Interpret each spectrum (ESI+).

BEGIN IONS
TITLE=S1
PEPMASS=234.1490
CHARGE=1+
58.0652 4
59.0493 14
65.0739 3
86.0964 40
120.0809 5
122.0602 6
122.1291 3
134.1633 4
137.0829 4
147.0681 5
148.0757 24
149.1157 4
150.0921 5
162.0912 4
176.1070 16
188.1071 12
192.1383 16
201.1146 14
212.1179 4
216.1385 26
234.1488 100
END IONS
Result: The ion is C14H20NO2+. Confidence 0.93. RT 318 s.
Peak assignments: 234.1488 = C14H20NO2+ (precursor) | 216.1385 = C14H18NO+ (H2O lost) | 201.1146 = C13H15NO+• | 192.1383 = C12H18NO+ (C2H2O lost) | 188.1071 = C12H14NO+ (C2H6O lost) | 176.1070 = C11H14NO+ (C3H6O lost) | 162.0912 = C10H12NO+ (C4H8O lost) | 150.0921 = C9H12NO+ (C5H8O lost) | 148.0757 = C9H10NO+ (C5H10O lost) | 147.0681 = C9H9NO+• | 137.0829 = C8H11NO+• | 122.0602 = C7H8NO+ | 120.0809 = C8H10N+ | 86.0964 = C5H12N+ | 59.0493 = C3H7O+ | 58.0652 = C3H8N+

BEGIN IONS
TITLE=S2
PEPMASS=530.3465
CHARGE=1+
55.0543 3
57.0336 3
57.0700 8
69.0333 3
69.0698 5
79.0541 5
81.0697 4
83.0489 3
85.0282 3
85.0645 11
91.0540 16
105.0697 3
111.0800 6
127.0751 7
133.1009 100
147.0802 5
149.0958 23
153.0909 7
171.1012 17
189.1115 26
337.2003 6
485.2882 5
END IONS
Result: Likely formula C31H44O6 ([M+NH4]+, ion C31H48NO6+). Likely class: Benzene and substituted derivatives. Confidence 0.90. RT 510 s.
Peak assignments: 485.2882 = C29H41O6+ (C2H7N lost) | 337.2003 = C19H29O5+ | 189.1115 = C9H17O4+ | 171.1012 = C9H15O3+ | 153.0909 = C9H13O2+ | 149.0958 = C10H13O+ | 147.0802 = C10H11O+ | 133.1009 = C10H13+ | 127.0751 = C7H11O2+ | 111.0800 = C7H11O+ | 91.0540 = C7H7+ | 85.0645 = C5H9O+ | 81.0697 = C6H9+ | 79.0541 = C6H7+ | 69.0698 = C5H9+ | 57.0700 = C4H9+

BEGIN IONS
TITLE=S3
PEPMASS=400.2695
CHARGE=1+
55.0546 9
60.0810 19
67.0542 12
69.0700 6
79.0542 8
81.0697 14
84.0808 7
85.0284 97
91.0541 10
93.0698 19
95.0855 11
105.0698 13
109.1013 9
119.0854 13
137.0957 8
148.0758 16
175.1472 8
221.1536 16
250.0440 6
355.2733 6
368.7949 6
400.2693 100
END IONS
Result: Fragments are those of a acylcarnitine. Mass fits CAR 14:2;O2, C21H37NO6, as [M+H]+. Only the carbons, unsaturation and extra oxygens of the chain are known. RT 314 s.
Peak assignments: 400.2693 = C21H38NO6+ (precursor) | 221.1536 = C14H21O2+ | 175.1472 = C13H19+ | 148.0758 = C9H10NO+ | 137.0957 = C9H13O+ | 119.0854 = C9H11+ | 109.1013 = C8H13+ | 105.0698 = C8H9+ | 95.0855 = C7H11+ | 93.0698 = C7H9+ | 91.0541 = C7H7+ | 85.0284 = C4H5O2+ | 84.0808 = C5H10N+ | 81.0697 = C6H9+ | 79.0542 = C6H7+ | 69.0700 = C5H9+ | 67.0542 = C5H7+ | 60.0810 = C3H10N+ | 55.0546 = C4H7+

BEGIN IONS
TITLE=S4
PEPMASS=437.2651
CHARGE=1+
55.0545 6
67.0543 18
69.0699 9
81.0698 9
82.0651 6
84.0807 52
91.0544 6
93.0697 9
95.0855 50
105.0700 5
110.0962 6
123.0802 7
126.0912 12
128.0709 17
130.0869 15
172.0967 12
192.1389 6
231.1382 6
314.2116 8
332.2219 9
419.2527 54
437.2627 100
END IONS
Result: Ion formula probably C23H37N2O6+. Confidence 0.83. RT 318 s.
Peak assignments: 437.2627 = C23H37N2O6+ (precursor) | 419.2527 = C23H35N2O5+ (H2O lost) | 332.2219 = C20H30NO3+ | 314.2116 = C20H28NO2+ | 231.1382 = C15H19O2+ | 192.1389 = C12H18NO+ | 172.0967 = C8H14NO3+ | 130.0869 = C6H12NO2+ | 128.0709 = C6H10NO2+ | 126.0912 = C7H12NO+ | 123.0802 = C8H11O+ | 110.0962 = C7H12N+ | 105.0700 = C8H9+ | 95.0855 = C7H11+ | 93.0697 = C7H9+ | 91.0544 = C7H7+ | 84.0807 = C5H10N+ | 82.0651 = C5H8N+ | 81.0698 = C6H9+ | 69.0699 = C5H9+ | 67.0543 = C5H7+ | 55.0545 = C4H7+

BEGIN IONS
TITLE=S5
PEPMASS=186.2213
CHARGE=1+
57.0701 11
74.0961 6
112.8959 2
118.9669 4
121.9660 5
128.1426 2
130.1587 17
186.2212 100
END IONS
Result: The ion is C12H28N+. Confidence 1.00. RT 508 s.
Peak assignments: 186.2212 = C12H28N+ (precursor) | 130.1587 = C8H20N+ (C4H8 lost) | 128.1426 = C8H18N+ (C4H10 lost) | 74.0961 = C4H12N+ | 57.0701 = C4H9+

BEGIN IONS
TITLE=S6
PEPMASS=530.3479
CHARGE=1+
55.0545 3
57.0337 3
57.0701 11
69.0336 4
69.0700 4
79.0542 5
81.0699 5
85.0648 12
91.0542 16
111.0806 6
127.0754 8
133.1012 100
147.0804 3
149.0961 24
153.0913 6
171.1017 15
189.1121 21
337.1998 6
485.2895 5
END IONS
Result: The ion is C31H48NO6+. Confidence 0.97. RT 496 s.
Peak assignments: 485.2895 = C29H41O6+ (C2H7N lost) | 337.1998 = C19H29O5+ | 189.1121 = C9H17O4+ | 171.1017 = C9H15O3+ | 153.0913 = C9H13O2+ | 149.0961 = C10H13O+ | 133.1012 = C10H13+ | 127.0754 = C7H11O2+ | 111.0806 = C7H11O+ | 91.0542 = C7H7+ | 85.0648 = C5H9O+ | 81.0699 = C6H9+ | 79.0542 = C6H7+ | 57.0701 = C4H9+

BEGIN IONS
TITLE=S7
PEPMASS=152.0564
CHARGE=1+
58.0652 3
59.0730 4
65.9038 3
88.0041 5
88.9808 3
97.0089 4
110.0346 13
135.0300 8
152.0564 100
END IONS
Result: The ion is C5H6N5O+. Likely class: Imidazopyrimidines. Confidence 0.99. RT 509 s.
Peak assignments: 152.0564 = C5H6N5O+ (precursor) | 135.0300 = C5H3N4O+ (NH3 lost) | 110.0346 = C4H4N3O+ (CH2N2 lost)

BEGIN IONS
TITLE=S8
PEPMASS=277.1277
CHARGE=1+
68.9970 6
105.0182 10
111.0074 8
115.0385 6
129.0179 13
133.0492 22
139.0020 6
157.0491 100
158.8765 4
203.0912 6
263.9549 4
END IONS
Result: Neutral formula C12H20O7 ([M+H]+); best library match Triethyl citrate, SMILES CCOC(=O)CC(O)(CC(=O)OCC)C(=O)OCC. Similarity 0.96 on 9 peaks. RT 509 s.
Peak assignments: 203.0912 = C9H15O5+ (C3H6O2 lost) | 157.0491 = C7H9O4+ | 133.0492 = C5H9O4+ | 129.0179 = C5H5O4+ | 115.0385 = C5H7O3+ | 111.0074 = C5H3O3+ | 105.0182 = C3H5O4+ | 68.9970 = C3HO2+

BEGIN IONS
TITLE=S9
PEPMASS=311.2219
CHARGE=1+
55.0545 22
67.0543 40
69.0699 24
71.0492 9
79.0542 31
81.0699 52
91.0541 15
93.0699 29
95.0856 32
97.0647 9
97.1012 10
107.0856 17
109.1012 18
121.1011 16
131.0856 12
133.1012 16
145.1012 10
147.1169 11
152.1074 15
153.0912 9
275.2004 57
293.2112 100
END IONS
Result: The ion is C18H31O4+. Confidence 1.00. RT 320 s.
Peak assignments: 293.2112 = C18H29O3+ (H2O lost) | 275.2004 = C18H27O2+ (2 H2O lost) | 153.0912 = C9H13O2+ | 147.1169 = C11H15+ | 145.1012 = C11H13+ | 133.1012 = C10H13+ | 131.0856 = C10H11+ | 121.1011 = C9H13+ | 109.1012 = C8H13+ | 107.0856 = C8H11+ | 97.1012 = C7H13+ | 97.0647 = C6H9O+ | 95.0856 = C7H11+ | 93.0699 = C7H9+ | 91.0541 = C7H7+ | 81.0699 = C6H9+ | 79.0542 = C6H7+ | 71.0492 = C4H7O+ | 69.0699 = C5H9+ | 67.0543 = C5H7+ | 55.0545 = C4H7+

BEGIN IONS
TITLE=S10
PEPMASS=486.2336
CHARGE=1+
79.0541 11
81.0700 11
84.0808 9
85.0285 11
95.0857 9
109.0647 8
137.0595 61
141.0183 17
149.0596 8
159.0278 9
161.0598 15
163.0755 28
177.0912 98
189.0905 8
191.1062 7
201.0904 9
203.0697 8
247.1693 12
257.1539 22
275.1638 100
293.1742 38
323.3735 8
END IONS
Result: Likely formula C23H32O10 ([M+NH4]+, ion C23H36NO10+). Confidence 0.95. RT 313 s.
Peak assignments: 293.1742 = C17H25O4+ | 275.1638 = C17H23O3+ | 257.1539 = C17H21O2+ | 247.1693 = C16H23O2+ | 203.0697 = C12H11O3+ | 201.0904 = C13H13O2+ | 191.1062 = C12H15O2+ | 189.0905 = C12H13O2+ | 177.0912 = C11H13O2+ | 163.0755 = C10H11O2+ | 161.0598 = C10H9O2+ | 159.0278 = C6H7O5+ | 149.0596 = C9H9O2+ | 141.0183 = C6H5O4+ | 137.0595 = C8H9O2+ | 109.0647 = C7H9O+ | 95.0857 = C7H11+ | 85.0285 = C4H5O2+ | 81.0700 = C6H9+ | 79.0541 = C6H7+

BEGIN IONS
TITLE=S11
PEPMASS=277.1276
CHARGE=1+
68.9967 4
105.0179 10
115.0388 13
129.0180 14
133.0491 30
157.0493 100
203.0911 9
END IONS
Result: [M+H]+ of Triethyl citrate (C12H20O7); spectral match. CCOC(=O)CC(O)(CC(=O)OCC)C(=O)OCC. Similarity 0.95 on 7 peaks. RT 502 s.
Peak assignments: 203.0911 = C9H15O5+ (C3H6O2 lost) | 157.0493 = C7H9O4+ | 133.0491 = C5H9O4+ | 129.0180 = C5H5O4+ | 115.0388 = C5H7O3+ | 105.0179 = C3H5O4+ | 68.9967 = C3HO2+

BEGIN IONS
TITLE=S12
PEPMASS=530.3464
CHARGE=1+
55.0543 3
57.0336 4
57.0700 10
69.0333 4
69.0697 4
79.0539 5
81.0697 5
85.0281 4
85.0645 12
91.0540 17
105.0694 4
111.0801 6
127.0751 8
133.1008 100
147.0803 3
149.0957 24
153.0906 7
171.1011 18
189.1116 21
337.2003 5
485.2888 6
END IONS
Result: Likely formula C31H44O6 ([M+NH4]+, ion C31H48NO6+). Likely class: Benzene and substituted derivatives. Confidence 0.90. RT 507 s.
Peak assignments: 485.2888 = C29H41O6+ (C2H7N lost) | 337.2003 = C19H29O5+ | 189.1116 = C9H17O4+ | 171.1011 = C9H15O3+ | 153.0906 = C9H13O2+ | 149.0957 = C10H13O+ | 133.1008 = C10H13+ | 127.0751 = C7H11O2+ | 111.0801 = C7H11O+ | 91.0540 = C7H7+ | 85.0645 = C5H9O+ | 85.0281 = C4H5O2+ | 81.0697 = C6H9+ | 79.0539 = C6H7+ | 69.0697 = C5H9+ | 57.0700 = C4H9+

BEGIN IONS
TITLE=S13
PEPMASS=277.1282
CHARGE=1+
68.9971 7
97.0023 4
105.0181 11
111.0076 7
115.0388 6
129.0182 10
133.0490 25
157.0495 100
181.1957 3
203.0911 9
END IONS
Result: Triethyl citrate, C12H20O7, [M+H]+, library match (level 2). SMILES CCOC(=O)CC(O)(CC(=O)OCC)C(=O)OCC. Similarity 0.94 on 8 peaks. RT 494 s.
Peak assignments: 203.0911 = C9H15O5+ (C3H6O2 lost) | 157.0495 = C7H9O4+ | 133.0490 = C5H9O4+ | 129.0182 = C5H5O4+ | 115.0388 = C5H7O3+ | 111.0076 = C5H3O3+ | 105.0181 = C3H5O4+ | 68.9971 = C3HO2+

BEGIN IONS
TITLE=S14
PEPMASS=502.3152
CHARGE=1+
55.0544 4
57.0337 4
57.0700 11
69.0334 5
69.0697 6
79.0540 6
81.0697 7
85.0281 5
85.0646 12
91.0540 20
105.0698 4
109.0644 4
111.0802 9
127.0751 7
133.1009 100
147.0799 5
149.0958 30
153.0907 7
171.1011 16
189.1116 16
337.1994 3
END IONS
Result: C29H40O6, [M+NH4]+: CCCc1ccc(C2OC(C(O)CO)C3OC(c4ccc(CCC)cc4)OC(CCC)C3O2)cc1 or an isomer (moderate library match). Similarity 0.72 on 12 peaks. RT 507 s.
Peak assignments: 189.1116 = C9H17O4+ | 171.1011 = C9H15O3+ | 153.0907 = C9H13O2+ | 149.0958 = C10H13O+ | 147.0799 = C10H11O+ | 133.1009 = C10H13+ | 109.0644 = C7H9O+ | 105.0698 = C8H9+ | 91.0540 = C7H7+ | 85.0646 = C5H9O+ | 79.0540 = C6H7+

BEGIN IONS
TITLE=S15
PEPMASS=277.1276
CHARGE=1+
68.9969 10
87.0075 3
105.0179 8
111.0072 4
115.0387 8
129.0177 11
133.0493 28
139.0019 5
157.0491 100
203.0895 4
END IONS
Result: Level 2: Triethyl citrate | C12H20O7 | [M+H]+ | CCOC(=O)CC(O)(CC(=O)OCC)C(=O)OCC. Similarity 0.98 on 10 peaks. RT 499 s.
Peak assignments: 157.0491 = C7H9O4+ | 133.0493 = C5H9O4+ | 129.0177 = C5H5O4+ | 115.0387 = C5H7O3+ | 111.0072 = C5H3O3+ | 105.0179 = C3H5O4+ | 87.0075 = C3H3O3+ | 68.9969 = C3HO2+

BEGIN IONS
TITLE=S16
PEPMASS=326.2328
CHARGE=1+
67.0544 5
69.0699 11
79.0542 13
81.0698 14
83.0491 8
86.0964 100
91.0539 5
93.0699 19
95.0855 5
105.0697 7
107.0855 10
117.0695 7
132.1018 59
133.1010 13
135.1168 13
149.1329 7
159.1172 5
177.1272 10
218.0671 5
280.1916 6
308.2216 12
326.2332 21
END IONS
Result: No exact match. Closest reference: 3-hydroxylauroyl leucine, CCCCCCCCCC(O)CC(=O)NC(CC(C)C)C(=O)O ([M+H]+ 330.2639), shifted by -4.0313 (-H4). Likely C18H31NO4, observed as [M+H]+. Probably four fewer hydrogens (two more double bonds or rings); the site is not known. Treat the relationship as a lead only. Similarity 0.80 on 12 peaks. RT 323 s.
Peak assignments: 326.2332 = C18H32NO4+ (precursor) | 308.2216 = C18H30NO3+ (H2O lost) | 177.1272 = C12H17O+ | 159.1172 = C12H15+ | 132.1018 = C6H14NO2+ | 117.0695 = C9H9+ | 107.0855 = C8H11+ | 95.0855 = C7H11+ | 93.0699 = C7H9+ | 91.0539 = C7H7+ | 86.0964 = C5H12N+ | 81.0698 = C6H9+ | 79.0542 = C6H7+ | 69.0699 = C5H9+ | 67.0544 = C5H7+

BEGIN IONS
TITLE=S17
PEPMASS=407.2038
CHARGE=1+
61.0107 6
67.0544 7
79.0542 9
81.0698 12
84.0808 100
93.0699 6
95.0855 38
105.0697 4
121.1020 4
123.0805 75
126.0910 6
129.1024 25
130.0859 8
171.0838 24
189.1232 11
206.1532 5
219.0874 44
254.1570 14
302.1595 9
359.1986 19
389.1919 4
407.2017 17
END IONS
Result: Likely formula C18H34N2O4S2 ([M+H]+, ion C18H35N2O4S2+). Likely class: Carboxylic acids and derivatives. Confidence 0.93. RT 322 s.
Structure candidates for C18H34N2O4S2 [M+H]+, most likely first: 0.12 CSCCC(CCCCC(=O)NCCCCC(NC(C)=O)C(=O)O)SC (in silico) | 0.88 not listed
Peak assignments: 407.2017 = C18H35N2O4S2+ (precursor) | 389.1919 = C18H33N2O3S2+ (H2O lost) | 359.1986 = C17H31N2O4S+ (CH4S lost) | 254.1570 = C14H24NOS+ | 219.0874 = C10H19OS2+ | 206.1532 = C13H20NO+ | 189.1232 = C8H17N2O3+ | 171.0838 = C9H15OS+ | 130.0859 = C6H12NO2+ | 129.1024 = C6H13N2O+ | 126.0910 = C7H12NO+ | 123.0805 = C8H11O+ | 105.0697 = C8H9+ | 95.0855 = C7H11+ | 93.0699 = C7H9+ | 84.0808 = C5H10N+ | 81.0698 = C6H9+ | 79.0542 = C6H7+ | 67.0544 = C5H7+ | 61.0107 = C2H5S+

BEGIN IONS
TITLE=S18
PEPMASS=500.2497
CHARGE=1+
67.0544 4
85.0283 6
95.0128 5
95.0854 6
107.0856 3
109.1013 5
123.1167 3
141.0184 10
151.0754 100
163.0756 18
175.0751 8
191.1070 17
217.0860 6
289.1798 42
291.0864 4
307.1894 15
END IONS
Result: Likely formula C24H34O10 ([M+NH4]+, ion C24H38NO10+). Confidence 0.96. RT 318 s.
Peak assignments: 307.1894 = C18H27O4+ | 289.1798 = C18H25O3+ | 217.0860 = C13H13O3+ | 191.1070 = C12H15O2+ | 175.0751 = C11H11O2+ | 163.0756 = C10H11O2+ | 151.0754 = C9H11O2+ | 141.0184 = C6H5O4+ | 109.1013 = C8H13+ | 95.0854 = C7H11+ | 95.0128 = C5H3O2+ | 85.0283 = C4H5O2+

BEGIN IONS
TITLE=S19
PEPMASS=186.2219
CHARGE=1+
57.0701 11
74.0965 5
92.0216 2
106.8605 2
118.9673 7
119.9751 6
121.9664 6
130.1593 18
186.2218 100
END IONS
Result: The ion is C12H28N+. Likely class: Organonitrogen compounds. Confidence 1.00. RT 497 s.
Peak assignments: 186.2218 = C12H28N+ (precursor) | 130.1593 = C8H20N+ (C4H8 lost) | 74.0965 = C4H12N+ | 57.0701 = C4H9+

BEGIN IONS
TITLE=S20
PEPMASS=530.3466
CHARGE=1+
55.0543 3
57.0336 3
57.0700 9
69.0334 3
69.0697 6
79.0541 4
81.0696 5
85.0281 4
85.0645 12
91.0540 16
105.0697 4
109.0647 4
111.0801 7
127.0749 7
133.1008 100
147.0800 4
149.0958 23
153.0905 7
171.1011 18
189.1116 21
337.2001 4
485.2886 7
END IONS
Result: Likely formula C31H44O6 ([M+NH4]+, ion C31H48NO6+). Likely class: Benzene and substituted derivatives. Confidence 0.90. RT 503 s.
Peak assignments: 485.2886 = C29H41O6+ (C2H7N lost) | 337.2001 = C19H29O5+ | 189.1116 = C9H17O4+ | 171.1011 = C9H15O3+ | 153.0905 = C9H13O2+ | 149.0958 = C10H13O+ | 147.0800 = C10H11O+ | 133.1008 = C10H13+ | 127.0749 = C7H11O2+ | 111.0801 = C7H11O+ | 91.0540 = C7H7+ | 85.0645 = C5H9O+ | 85.0281 = C4H5O2+ | 81.0696 = C6H9+ | 69.0697 = C5H9+ | 57.0700 = C4H9+

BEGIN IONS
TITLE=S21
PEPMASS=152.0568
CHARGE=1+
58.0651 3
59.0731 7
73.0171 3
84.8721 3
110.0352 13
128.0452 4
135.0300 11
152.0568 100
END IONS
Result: The ion is C5H6N5O+. Confidence 1.00. RT 495 s.
Peak assignments: 152.0568 = C5H6N5O+ (precursor) | 135.0300 = C5H3N4O+ (NH3 lost) | 110.0352 = C4H4N3O+ (CH2N2 lost)

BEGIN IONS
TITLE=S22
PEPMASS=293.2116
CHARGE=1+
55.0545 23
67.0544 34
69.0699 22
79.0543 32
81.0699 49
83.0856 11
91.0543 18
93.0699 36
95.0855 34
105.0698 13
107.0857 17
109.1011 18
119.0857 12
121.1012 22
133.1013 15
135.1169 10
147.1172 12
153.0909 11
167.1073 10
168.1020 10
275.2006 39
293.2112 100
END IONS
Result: The ion is C18H29O3+. Likely class: Fatty Acyls. Confidence 1.00. RT 317 s.
Peak assignments: 293.2112 = C18H29O3+ (precursor) | 275.2006 = C18H27O2+ (H2O lost) | 167.1073 = C10H15O2+ | 153.0909 = C9H13O2+ | 147.1172 = C11H15+ | 135.1169 = C10H15+ | 133.1013 = C10H13+ | 121.1012 = C9H13+ | 119.0857 = C9H11+ | 109.1011 = C8H13+ | 107.0857 = C8H11+ | 105.0698 = C8H9+ | 95.0855 = C7H11+ | 93.0699 = C7H9+ | 91.0543 = C7H7+ | 83.0856 = C6H11+ | 81.0699 = C6H9+ | 79.0543 = C6H7+ | 69.0699 = C5H9+ | 67.0544 = C5H7+ | 55.0545 = C4H7+

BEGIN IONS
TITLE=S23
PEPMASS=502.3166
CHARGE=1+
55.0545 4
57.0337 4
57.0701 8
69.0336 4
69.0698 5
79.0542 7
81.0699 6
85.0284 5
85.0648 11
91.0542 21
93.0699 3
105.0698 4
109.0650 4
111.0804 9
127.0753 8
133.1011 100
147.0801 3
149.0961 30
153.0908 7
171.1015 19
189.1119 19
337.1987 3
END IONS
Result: C29H40O6, [M+NH4]+: CCCc1ccc(C2OC(C(O)CO)C3OC(c4ccc(CCC)cc4)OC(CCC)C3O2)cc1 or an isomer (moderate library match). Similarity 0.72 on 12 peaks. RT 496 s.
Peak assignments: 189.1119 = C9H17O4+ | 171.1015 = C9H15O3+ | 153.0908 = C9H13O2+ | 149.0961 = C10H13O+ | 147.0801 = C10H11O+ | 133.1011 = C10H13+ | 109.0650 = C7H9O+ | 105.0698 = C8H9+ | 91.0542 = C7H7+ | 85.0648 = C5H9O+ | 79.0542 = C6H7+

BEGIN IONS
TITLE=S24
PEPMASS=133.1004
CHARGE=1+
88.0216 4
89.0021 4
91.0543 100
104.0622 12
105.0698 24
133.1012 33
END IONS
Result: The ion is C10H13+. Confidence 0.92. RT 493 s.
Peak assignments: 133.1012 = C10H13+ (precursor) | 105.0698 = C8H9+ (C2H4 lost) | 104.0622 = C8H8+• | 91.0543 = C7H7+ (C3H6 lost)

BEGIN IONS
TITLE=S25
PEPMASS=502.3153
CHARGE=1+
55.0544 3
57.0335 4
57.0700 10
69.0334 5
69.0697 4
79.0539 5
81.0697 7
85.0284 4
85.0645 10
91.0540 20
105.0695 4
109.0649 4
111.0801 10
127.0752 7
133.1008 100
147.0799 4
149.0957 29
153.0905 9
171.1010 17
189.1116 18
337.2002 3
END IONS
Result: [M+NH4]+ of C29H40O6; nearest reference C1(c2ccc(CCC)cc2)OC(CCC)C2OC(c3ccc(CCC)cc3)OC(C(O)CO)C2O1, or a close isomer. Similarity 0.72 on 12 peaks. RT 503 s.
Peak assignments: 189.1116 = C9H17O4+ | 171.1010 = C9H15O3+ | 153.0905 = C9H13O2+ | 149.0957 = C10H13O+ | 147.0799 = C10H11O+ | 133.1008 = C10H13+ | 109.0649 = C7H9O+ | 105.0695 = C8H9+ | 91.0540 = C7H7+ | 85.0645 = C5H9O+ | 79.0539 = C6H7+

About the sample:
Organism or sample type: Mus musculus
Mass spectrometer: Q Exactive
Study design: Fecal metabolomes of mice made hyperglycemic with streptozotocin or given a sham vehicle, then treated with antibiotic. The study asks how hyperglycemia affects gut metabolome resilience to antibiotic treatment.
Method: Q Exactive
Strain: C57BL/6J
Material: feces
Study: Hyperglycemic Gut Antibiotic Resilience
MassIVE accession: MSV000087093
